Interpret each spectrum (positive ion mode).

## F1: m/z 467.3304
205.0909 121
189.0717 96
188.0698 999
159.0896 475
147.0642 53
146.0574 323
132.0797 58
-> Assigned ions: 188.0698 C11H10NO2+, 159.0896 C10H11N2+, 132.0797 C9H10N+. Lipid FA 18:2 amide of tryptophan (C29H42N2O3, [M+H]+), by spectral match. The chain is known only by its carbons and double bonds. (N-acyl amide). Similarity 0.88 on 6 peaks. Eluted at 7.8 min.

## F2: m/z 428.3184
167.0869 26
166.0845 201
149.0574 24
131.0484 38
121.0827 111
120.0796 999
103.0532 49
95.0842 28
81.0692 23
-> Main product ions: 166.0845 C9H12NO2+, 120.0796 C8H10N+, 103.0532 C8H7+. Ion C27H42NO3+, likely [M+H]+ of C27H41NO3; structure open. Class: Carboxylic acids and derivatives. Eluted at 8.0 min.

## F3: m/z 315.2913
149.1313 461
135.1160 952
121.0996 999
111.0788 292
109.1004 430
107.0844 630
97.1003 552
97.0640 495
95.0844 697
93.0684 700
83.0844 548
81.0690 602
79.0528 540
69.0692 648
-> Fragment formulas: 135.1160 C10H15+, 121.0996 C9H13+, 107.0844 C8H11+, 95.0844 C7H11+, 93.0684 C7H9+, 69.0692 C5H9+. Ion C19H39O3+, likely [M+H]+ of C19H38O3; structure open. Eluted at 8.1 min.

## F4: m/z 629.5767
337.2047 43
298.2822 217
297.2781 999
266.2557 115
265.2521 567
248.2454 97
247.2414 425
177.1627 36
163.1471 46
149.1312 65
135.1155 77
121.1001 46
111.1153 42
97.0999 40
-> Peaks explained: 297.2781 C19H37O2+, 265.2521 C18H33O+, 247.2414 C18H31+. Ion formula C38H77O6+; adduct and structure open. Class: Fatty Acyls. Eluted at 8.1 min.

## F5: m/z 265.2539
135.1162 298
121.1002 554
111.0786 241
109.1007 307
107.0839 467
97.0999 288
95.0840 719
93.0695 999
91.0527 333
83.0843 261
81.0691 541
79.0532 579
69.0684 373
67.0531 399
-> Fragment formulas: 121.1002 C9H13+, 107.0839 C8H11+, 95.0840 C7H11+, 93.0695 C7H9+, 81.0691 C6H9+, 79.0532 C6H7+. Ion formula C18H33O+; adduct and structure open. Co-elutes with F4, which gives this ion as a fragment: possibly formed in the source. Eluted at 8.1 min.

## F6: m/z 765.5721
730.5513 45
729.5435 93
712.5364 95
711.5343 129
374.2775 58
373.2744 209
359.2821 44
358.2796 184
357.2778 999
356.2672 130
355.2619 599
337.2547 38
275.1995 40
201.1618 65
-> Fragments: 357.2778 C24H37O2+, 355.2619 C24H35O2+. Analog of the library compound (CC(CCC(=O)OC(=O)CCC(C)C1CCC2C3C(O)CC4CC(O)CCC4(C)C3CCC12C)C1CCC2C3C(O)CC4CC(O)CCC4(C)C3CCC12C); mass difference -2.0157, -H2. (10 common, 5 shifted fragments) So [M+H]+ of C48H76O7. The scaffold is a hypothesis. Eluted at 8.2 min.

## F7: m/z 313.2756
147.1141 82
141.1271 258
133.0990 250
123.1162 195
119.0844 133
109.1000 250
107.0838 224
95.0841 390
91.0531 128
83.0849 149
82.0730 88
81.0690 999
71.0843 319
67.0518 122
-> Ion formula C19H37O3+; adduct and structure open. Eluted at 8.3 min.

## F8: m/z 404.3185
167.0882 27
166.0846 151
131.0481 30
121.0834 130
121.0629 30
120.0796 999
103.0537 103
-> Fragments: 166.0846 C9H12NO2+, 131.0481 C9H7O+, 120.0796 C8H10N+, 103.0537 C8H7+. C25H41NO3, seen as [M+H]+. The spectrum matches Phe-C16:0, CCCCCCCCCCCCCCCC(=O)NC(Cc1ccccc1)C(=O)O (MSI level 2). Alternative with the same formula: FA 16:0 amide of phenylalanine. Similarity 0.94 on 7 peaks. Eluted at 8.3 min.

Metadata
Organism: Homo sapiens
Instrument: maXis
Preparation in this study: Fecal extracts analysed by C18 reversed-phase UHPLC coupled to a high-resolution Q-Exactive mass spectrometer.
Material: feces
Clinical group: Crohn's disease
Title: IBD Severity Part 2 Human Samples
Accession: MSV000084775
